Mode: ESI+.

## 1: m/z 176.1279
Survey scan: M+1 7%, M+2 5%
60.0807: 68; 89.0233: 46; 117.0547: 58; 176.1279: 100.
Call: Ion formula C8H18NO3+; adduct and structure open. Observed at 8.6 min. Collision energy 50.
Peak assignments: 60.0807 C3H10N+; 89.0233 C3H5O3+ (loss of C5H13N); 117.0547 C5H9O3+ (loss of C3H9N); 176.1279 precursor

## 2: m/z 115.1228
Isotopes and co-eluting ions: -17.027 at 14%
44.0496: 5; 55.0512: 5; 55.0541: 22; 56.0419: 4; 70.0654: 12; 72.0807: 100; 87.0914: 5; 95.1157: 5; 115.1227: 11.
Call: Likely formula C6H14N2 ([M+H]+, ion C6H15N2+). Observed at 8.6 min. Collision energy 50.
Peak assignments: 44.0496 C2H6N+ (loss of C4H9N); 55.0541 C4H7+ (loss of C2H8N2); 70.0654 C4H8N+ (loss of C2H7N); 72.0807 C4H10N+ (loss of C2H5N); 87.0914 C4H11N2+ (loss of C2H4); 115.1227 precursor
Structure candidates for C6H14N2 [M+H]+, most likely first: 2,4,5-trimethylimidazolidine, CC1NC(C)C(C)N1 5%; 2-methyl-1,3-diazepane, CC1NCCCCN1 4%; N'-ethenylbutane-1,4-diamine, C=CNCCCCN 4%; 2-(aziridin-1-yl)-2-methylpropan-1-amine, CC(C)(CN)N1CC1 3%; none of these 84%

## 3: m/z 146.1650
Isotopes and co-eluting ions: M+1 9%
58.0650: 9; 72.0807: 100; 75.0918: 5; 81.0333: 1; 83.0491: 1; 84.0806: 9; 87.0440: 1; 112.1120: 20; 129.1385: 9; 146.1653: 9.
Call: Putatively spermidine (C7H19N3, [M+H]+): NCCCCNCCCN Stereochemistry is not determined. Belongs to Organonitrogen compounds. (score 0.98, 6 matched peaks). Observed at 8.6 min. Collision energy 50.
Peak assignments: 58.0650 C3H8N+ (loss of C4H12N2); 72.0807 C4H10N+ (piece *CCCCN); 75.0918 C3H11N2+ (loss of C4H9N); 129.1385 C7H17N2+ (loss of NH3); 146.1653 precursor

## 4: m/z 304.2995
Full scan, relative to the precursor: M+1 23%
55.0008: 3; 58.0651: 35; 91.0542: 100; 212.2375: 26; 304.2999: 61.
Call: Benzododecinium, CCCCCCCCCCCC[N+](C)(C)Cc1ccccc1 or a close isomer (C21H38N, [M]+). Likely class: Benzene and substituted derivatives. Observed at 8.6 min. Collision energy 50.
Peak assignments: 58.0651 C3H8N+; 91.0542 C7H7+; 212.2375 C14H30N+ (loss of C7H8); 304.2999 precursor
Structure candidates for C21H38N [M]+, most likely first: Benzododecinium, CCCCCCCCCCCC[N+](C)(C)Cc1ccccc1 97%; none of these 3%

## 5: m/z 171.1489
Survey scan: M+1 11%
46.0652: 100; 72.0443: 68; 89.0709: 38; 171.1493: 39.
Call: 3-Cyclohexyl-1,1-dimethylurea, CN(C)C(=O)NC1CCCCC1; C9H18N2O, [M+H]+. No standard was run. Likely class: Organic carbonic acids and derivatives. Observed at 8.6 min. Collision energy 50.
Peak assignments: 46.0652 C2H8N+; 72.0443 C3H6NO+ (loss of C6H13N); 89.0709 C3H9N2O+ (loss of C6H10); 171.1493 precursor
Structure candidates for C9H18N2O [M+H]+, most likely first: 3-Cyclohexyl-1,1-dimethylurea, CN(C)C(=O)NC1CCCCC1 90%; none of these 10%

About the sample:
Organism: Homo sapiens (uninfected)
MS platform: Thermo Orbitrap Exploris 240
Dose: 41 µM
Health: uninfected
Material: red blood cells
Time: 12 h
Sample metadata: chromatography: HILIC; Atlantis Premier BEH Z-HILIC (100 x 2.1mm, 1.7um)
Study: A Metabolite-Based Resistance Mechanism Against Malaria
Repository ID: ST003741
